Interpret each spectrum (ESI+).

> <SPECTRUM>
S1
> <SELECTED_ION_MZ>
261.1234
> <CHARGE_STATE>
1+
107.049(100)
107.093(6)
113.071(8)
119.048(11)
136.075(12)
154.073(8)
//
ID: [M+H]+ of C14H16N2O3. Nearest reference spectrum cyclo(tyrosyl-prolyl), O=C1NC(Cc2ccc(O)cc2)C(=O)N2CCCC12; the fit is partial, so an isomer is as likely. Retention time: 5.3 min.
Annotated peaks: m/z 136.075 C8H10NO+ | m/z 119.048 C8H7O+ | m/z 113.071 C5H9N2O+ | m/z 107.049 C7H7O+

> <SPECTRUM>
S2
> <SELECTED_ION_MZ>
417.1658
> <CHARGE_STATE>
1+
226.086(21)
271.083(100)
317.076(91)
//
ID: Likely formula C21H24N2O7 ([M+H]+, ion C21H25N2O7+). Retention time: 14.3 min.
Annotated peaks: m/z 317.076 C15H13N2O6+ | m/z 226.086 C14H12NO2+
Chance of each structure for C21H24N2O7 [M+H]+: COCCOC(=O)c1c(C)nc(C)c(C(=O)OC(C)C)c1-c1cccc([N+](=O)[O-])c1 (0.48) | Cc1nc(C)c(C(=O)OC(C)CO)c(-c2cccc([N+](=O)[O-])c2)c1C(=O)OC(C)C (in silico) (0.03) | none of these (0.49)

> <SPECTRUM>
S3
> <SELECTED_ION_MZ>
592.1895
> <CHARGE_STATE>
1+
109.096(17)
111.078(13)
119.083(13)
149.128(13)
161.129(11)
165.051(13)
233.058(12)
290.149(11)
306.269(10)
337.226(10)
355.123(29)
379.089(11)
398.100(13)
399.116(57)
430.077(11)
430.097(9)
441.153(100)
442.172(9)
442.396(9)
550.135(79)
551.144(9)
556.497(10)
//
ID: Not annotated. Retention time: 15.3 min.

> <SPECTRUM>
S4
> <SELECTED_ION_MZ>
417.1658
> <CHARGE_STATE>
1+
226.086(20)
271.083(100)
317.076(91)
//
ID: Likely formula C21H24N2O7 ([M+H]+, ion C21H25N2O7+). Retention time: 14.4 min.
Annotated peaks: m/z 317.076 C15H13N2O6+ | m/z 226.086 C14H12NO2+
Chance of each structure for C21H24N2O7 [M+H]+: COCCOC(=O)c1c(C)nc(C)c(C(=O)OC(C)C)c1-c1cccc([N+](=O)[O-])c1 (0.48) | Cc1nc(C)c(C(=O)OC(C)CO)c(-c2cccc([N+](=O)[O-])c2)c1C(=O)OC(C)C (in silico) (0.03) | none of these (0.49)

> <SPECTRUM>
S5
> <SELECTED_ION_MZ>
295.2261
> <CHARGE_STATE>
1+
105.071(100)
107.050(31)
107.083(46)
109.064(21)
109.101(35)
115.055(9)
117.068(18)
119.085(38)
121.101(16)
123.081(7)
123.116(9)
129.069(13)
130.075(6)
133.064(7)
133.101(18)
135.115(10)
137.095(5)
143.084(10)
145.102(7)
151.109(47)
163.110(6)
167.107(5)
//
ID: Likely formula C18H30O3 ([M+H]+, ion C18H31O3+). Retention time: 16.3 min.
Annotated peaks: m/z 167.107 C10H15O2+ | m/z 163.110 C11H15O+ | m/z 145.102 C11H13+ | m/z 143.084 C11H11+ | m/z 137.095 C9H13O+ | m/z 135.115 C10H15+ | m/z 133.101 C10H13+ | m/z 133.064 C9H9O+ | m/z 129.069 C10H9+ | m/z 123.116 C9H15+ | m/z 123.081 C8H11O+ | m/z 121.101 C9H13+ | m/z 119.085 C9H11+ | m/z 117.068 C9H9+ | m/z 109.101 C8H13+ | m/z 109.064 C7H9O+ | m/z 107.050 C7H7O+ | m/z 105.071 C8H9+

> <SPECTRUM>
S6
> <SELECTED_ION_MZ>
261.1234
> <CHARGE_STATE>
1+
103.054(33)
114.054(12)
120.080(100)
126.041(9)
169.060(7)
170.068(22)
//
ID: Level 3: C14H16N2O3 | [M+H]+ | cyclo(Phe-4-Hyp) or isomer | C1C(O)CN2C(=O)C(Cc3ccccc3)NC(=O)C12. Retention time: 6.4 min.
Annotated peaks: m/z 169.060 C7H9N2O3+ (C7H8 lost) | m/z 120.080 C8H10N+ | m/z 114.054 C5H8NO2+ | m/z 103.054 C8H7+

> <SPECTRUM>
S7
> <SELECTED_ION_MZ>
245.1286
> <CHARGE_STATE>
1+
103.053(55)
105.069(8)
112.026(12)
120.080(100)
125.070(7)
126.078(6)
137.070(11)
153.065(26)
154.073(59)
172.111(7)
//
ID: Ion formula C14H17N2O2+; adduct and structure open. Retention time: 6.9 min.
Annotated peaks: m/z 172.111 C12H14N+ (C2H3NO2 lost) | m/z 153.065 C7H9N2O2+ (C7H8 lost) | m/z 137.070 C7H9N2O+ | m/z 125.070 C6H9N2O+ | m/z 120.080 C8H10N+ | m/z 105.069 C8H9+ | m/z 103.053 C8H7+

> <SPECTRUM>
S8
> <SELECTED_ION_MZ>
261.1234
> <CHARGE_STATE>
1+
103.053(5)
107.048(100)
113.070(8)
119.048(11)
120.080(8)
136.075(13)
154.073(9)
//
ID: [M+H]+ of C14H16N2O3. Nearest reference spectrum cyclo(tyrosyl-prolyl), O=C1NC(Cc2ccc(O)cc2)C(=O)N2CCCC12; the fit is partial, so an isomer is as likely. Retention time: 5.5 min.
Annotated peaks: m/z 136.075 C8H10NO+ | m/z 119.048 C8H7O+ | m/z 113.070 C5H9N2O+ | m/z 107.048 C7H7O+

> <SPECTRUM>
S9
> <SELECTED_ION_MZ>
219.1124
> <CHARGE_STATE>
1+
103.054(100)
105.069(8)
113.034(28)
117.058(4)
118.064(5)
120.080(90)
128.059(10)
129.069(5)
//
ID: Likely formula C12H14N2O2 ([M+H]+, ion C12H15N2O2+). Retention time: 6.2 min.
Annotated peaks: m/z 129.069 C10H9+ (C2H6N2O2 lost) | m/z 120.080 C8H10N+ (C4H5NO2 lost) | m/z 118.064 C8H8N+ | m/z 113.034 C4H5N2O2+ | m/z 105.069 C8H9+ | m/z 103.054 C8H7+
Chance of each structure for C12H14N2O2 [M+H]+: Cyclo(L-Phe-Ala), CC1NC(=O)C(Cc2ccccc2)NC1=O (0.15) | none of these (0.85)

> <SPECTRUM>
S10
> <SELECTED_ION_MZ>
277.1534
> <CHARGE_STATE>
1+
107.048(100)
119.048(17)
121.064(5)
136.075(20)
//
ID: Tentative: Cyclo(Tyr-Leu) (C15H20N2O3, [M+H]+), N1C(=O)C(CC(C)C)NC(=O)C1Cc1ccc(O)cc1, or a close isomer. Retention time: 6.2 min.
Annotated peaks: m/z 136.075 C8H10NO+ | m/z 121.064 C8H9O+ | m/z 119.048 C8H7O+ | m/z 107.048 C7H7O+

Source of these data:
Source given for the study: Environmental
Acquired on: Agilent 6545 LC/Q-TOF
Medium: GAM medium
Title: Drug metabolism by the human gut microbiome
Tags: Human microbiome, drug metabolism
